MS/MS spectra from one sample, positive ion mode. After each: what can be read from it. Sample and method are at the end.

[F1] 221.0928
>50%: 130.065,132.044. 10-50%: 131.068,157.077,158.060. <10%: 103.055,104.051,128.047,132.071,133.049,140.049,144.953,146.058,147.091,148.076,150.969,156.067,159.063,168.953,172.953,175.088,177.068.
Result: Ion formula C11H13N2O3+; adduct and structure open. It comes off at 0.5 min.
Fragment ions: m/z 104.051 C7H6N+; m/z 130.065 C9H8N+; m/z 132.044 C8H6NO+; m/z 157.077 C10H9N2+; m/z 158.060 C10H8NO+

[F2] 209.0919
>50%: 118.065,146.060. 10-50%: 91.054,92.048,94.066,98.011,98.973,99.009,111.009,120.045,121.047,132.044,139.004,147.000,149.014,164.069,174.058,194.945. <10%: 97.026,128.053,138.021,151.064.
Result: Ion C10H13N2O3+, likely [M+H]+ of C10H12N2O3; structure open. It comes off at 0.6 min.
Candidates for C10H12N2O3 [M+H]+, with the chance of each: Kynurenine, Nc1ccccc1C(=O)CC(N)C(=O)O (0.28); none of these (0.72)
Fragment ions: m/z 91.054 C7H7+; m/z 92.048 C6H6N+; m/z 94.066 C6H8N+; m/z 99.009 C4H3O3+; m/z 111.009 C5H3O3+; m/z 118.065 C8H8N+; m/z 120.045 C7H6NO+; m/z 132.044 C8H6NO+; m/z 146.060 C9H8NO+

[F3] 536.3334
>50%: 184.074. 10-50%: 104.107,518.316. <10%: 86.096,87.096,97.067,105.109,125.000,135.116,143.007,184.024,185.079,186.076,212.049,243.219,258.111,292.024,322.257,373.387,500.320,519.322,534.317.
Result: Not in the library, but it fragments like LPC 18:2 offset by +15.9949 = +O. That gives C26H50NO8P ([M+H]+). Treat the relationship as a lead only. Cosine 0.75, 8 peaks. It comes off at 5.4 min.
Fragment ions: m/z 86.096 C5H12N+; m/z 104.107 C5H14NO+; m/z 125.000 C2H6O4P+; m/z 184.074 C5H15NO4P+

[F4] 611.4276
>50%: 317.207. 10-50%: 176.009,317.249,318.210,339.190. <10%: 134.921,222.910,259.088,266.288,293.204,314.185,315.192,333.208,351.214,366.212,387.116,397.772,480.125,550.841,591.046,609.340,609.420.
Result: Ion formula C36H60NaO6+; adduct and structure open. This ion alone may not settle the call. It comes off at 6.9 min.
Fragment ions: m/z 315.192 C18H28NaO3+; m/z 317.207 C18H30NaO3+; m/z 317.249 C21H33O2+; m/z 339.190 C20H28NaO3+; m/z 351.214 C18H32NaO5+

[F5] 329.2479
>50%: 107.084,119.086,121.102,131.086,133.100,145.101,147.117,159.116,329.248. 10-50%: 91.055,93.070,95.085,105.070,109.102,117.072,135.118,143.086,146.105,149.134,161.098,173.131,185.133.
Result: C22H32O2, [M+H]+: FA 22:6 or an isomer (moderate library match). Double-bond position and branching are not determined. It comes off at 8.1 min.
Fragment ions: m/z 91.055 C7H7+; m/z 93.070 C7H9+; m/z 95.085 C7H11+; m/z 105.070 C8H9+; m/z 107.084 C8H11+; m/z 109.102 C8H13+; m/z 119.086 C9H11+; m/z 121.102 C9H13+; m/z 131.086 C10H11+; m/z 133.100 C10H13+; m/z 135.118 C10H15+; m/z 143.086 C11H11+; m/z 145.101 C11H13+; m/z 147.117 C11H15+; m/z 149.134 C11H17+; m/z 159.116 C12H15+; m/z 185.133 C14H17+; m/z 329.248 C22H33O2+ (precursor)

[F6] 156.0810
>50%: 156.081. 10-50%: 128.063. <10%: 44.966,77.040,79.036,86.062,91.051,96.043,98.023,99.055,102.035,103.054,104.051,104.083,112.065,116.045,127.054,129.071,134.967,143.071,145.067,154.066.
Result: Ion C11H10N+, likely [M+H]+ of C11H9N; structure open. It comes off at 14.0 min.
Candidates for C11H9N [M+H]+, with the chance of each: 4-phenylpyridine, c1ccc(-c2ccncc2)cc1 (0.12); none of these (0.88)
Fragment ions: m/z 77.040 C6H5+; m/z 102.035 C7H4N+; m/z 103.054 C8H7+; m/z 104.051 C7H6N+; m/z 127.054 C10H7+; m/z 129.071 C10H9+; m/z 156.081 C11H10N+ (precursor)

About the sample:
Organism or sample type: Homo sapiens
Mass spectrometer: maXis
This injection: method: RPLC positive mode, maXis impact HD; material: breast milk
Data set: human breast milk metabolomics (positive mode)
Keywords: breast milk, prenatal, drugs
